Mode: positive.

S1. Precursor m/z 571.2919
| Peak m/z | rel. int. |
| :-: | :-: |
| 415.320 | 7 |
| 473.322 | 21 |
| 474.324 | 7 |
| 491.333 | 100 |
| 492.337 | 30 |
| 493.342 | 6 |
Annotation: Likely formula C27H48O9S ([M+Na]+, ion C27H48NaO9S+). Class: Steroids and steroid derivatives. Confidence 0.99. tR 255 s.
Chance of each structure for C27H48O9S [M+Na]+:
  5beta-scymnol sulfate, CC(CCC(O)C(CO)COS(=O)(=O)O)C1CCC2C3C(O)CC4CC(O)CCC4(C)C3CC(O)C12C 0.30
  none of these 0.70
Peak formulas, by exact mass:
  473.322 = C27H46NaO5+ (H2O4S lost)
  491.333 = C27H48NaO6+ (SO3 lost)

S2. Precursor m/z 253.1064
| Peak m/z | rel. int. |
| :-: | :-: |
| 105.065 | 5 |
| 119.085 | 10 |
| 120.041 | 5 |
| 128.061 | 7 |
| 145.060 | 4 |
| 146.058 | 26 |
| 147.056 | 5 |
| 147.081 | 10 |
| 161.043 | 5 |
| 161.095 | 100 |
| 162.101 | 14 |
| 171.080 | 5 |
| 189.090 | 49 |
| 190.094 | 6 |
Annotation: Tentative composition C13H17O5+. Confidence 0.51. tR 164 s.
Peak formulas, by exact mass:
  119.085 = C9H11+
  147.081 = C10H11O+
  161.043 = C6H9O5+ (C7H8 lost)
  161.095 = C11H13O+ (C2H4O4 lost)
  171.080 = C12H11O+ (CH6O4 lost)
  189.090 = C12H13O2+ (CH2O2 + H2O lost)

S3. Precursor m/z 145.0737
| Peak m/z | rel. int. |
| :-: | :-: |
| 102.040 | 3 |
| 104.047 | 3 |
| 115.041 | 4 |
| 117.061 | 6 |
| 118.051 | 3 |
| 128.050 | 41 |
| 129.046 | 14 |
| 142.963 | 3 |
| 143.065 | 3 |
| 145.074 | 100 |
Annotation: Not annotated. tR 172 s.

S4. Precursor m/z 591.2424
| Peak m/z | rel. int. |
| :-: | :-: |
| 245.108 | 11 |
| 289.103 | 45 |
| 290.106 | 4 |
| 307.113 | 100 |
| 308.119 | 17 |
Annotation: Composition C28H40NaO12+; not identified further. Confidence 0.98. tR 139 s.

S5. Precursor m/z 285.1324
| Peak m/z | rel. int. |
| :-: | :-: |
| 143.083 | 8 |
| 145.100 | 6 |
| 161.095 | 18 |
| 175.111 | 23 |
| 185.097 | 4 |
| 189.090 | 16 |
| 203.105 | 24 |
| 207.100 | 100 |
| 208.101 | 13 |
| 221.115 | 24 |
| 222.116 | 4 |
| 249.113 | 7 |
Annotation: Likely formula C14H20O6 ([M+H]+, ion C14H21O6+). Confidence 0.95. tR 140 s.
Peak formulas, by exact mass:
  145.100 = C11H13+
  161.095 = C11H13O+
  175.111 = C12H15O+
  185.097 = C13H13O+
  189.090 = C12H13O2+ (C2H8O4 lost)
  203.105 = C13H15O2+ (CH6O4 lost)
  207.100 = C12H15O3+ (C2H6O3 lost)
  221.115 = C13H17O3+ (CH2O2 + H2O lost)
  249.113 = C14H17O4+ (2 H2O lost)

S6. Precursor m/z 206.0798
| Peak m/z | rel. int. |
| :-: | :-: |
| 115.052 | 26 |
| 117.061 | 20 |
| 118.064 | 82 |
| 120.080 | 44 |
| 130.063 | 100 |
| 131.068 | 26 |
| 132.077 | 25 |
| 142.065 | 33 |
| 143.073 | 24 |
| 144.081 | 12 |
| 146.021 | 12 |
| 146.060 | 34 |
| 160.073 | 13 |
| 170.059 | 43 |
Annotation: C11H11NO3, [M+H]+: Indolelactic acid or an isomer (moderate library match). O=C(O)C(O)Cc1c[nH]c2ccccc12. Class: Organoheterocyclic compounds / Indoles and derivatives. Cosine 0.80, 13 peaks. tR 179 s.
Peak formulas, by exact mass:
  118.064 = C8H8N+ (C3H4O3 lost)
  142.065 = C10H8N+ (CH2O2 + H2O lost)
  144.081 = C10H10N+ (CH2O3 lost)
  146.060 = C9H8NO+ (C2H4O2 lost)
  170.059 = C11H8NO+ (2 H2O lost)

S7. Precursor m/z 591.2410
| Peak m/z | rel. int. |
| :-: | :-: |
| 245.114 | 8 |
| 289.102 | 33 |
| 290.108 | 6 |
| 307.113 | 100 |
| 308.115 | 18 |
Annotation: Composition C28H40NaO12+; not identified further. Confidence 0.98. tR 149 s.
Peak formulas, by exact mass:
  245.114 = C13H18NaO3+

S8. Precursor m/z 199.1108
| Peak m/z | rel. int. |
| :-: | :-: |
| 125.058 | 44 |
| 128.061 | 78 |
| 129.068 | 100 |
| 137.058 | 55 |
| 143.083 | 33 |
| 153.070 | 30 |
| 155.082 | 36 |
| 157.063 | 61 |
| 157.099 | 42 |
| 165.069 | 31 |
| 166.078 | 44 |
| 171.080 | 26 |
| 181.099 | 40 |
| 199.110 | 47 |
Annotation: Composition C14H15O+; not identified further. Confidence 0.93. tR 275 s.
Peak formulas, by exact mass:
  129.068 = C10H9+ (C4H6O lost)
  153.070 = C12H9+ (C2H6O lost)
  157.063 = C11H9O+ (C3H6 lost)
  165.069 = C13H9+ (CH6O lost)
  171.080 = C12H11O+ (C2H4 lost)
  181.099 = C14H13+ (H2O lost)
  199.110 = C14H15O+ (precursor)

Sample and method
Source given for the study: animalia
Instrument: maXis
Preparation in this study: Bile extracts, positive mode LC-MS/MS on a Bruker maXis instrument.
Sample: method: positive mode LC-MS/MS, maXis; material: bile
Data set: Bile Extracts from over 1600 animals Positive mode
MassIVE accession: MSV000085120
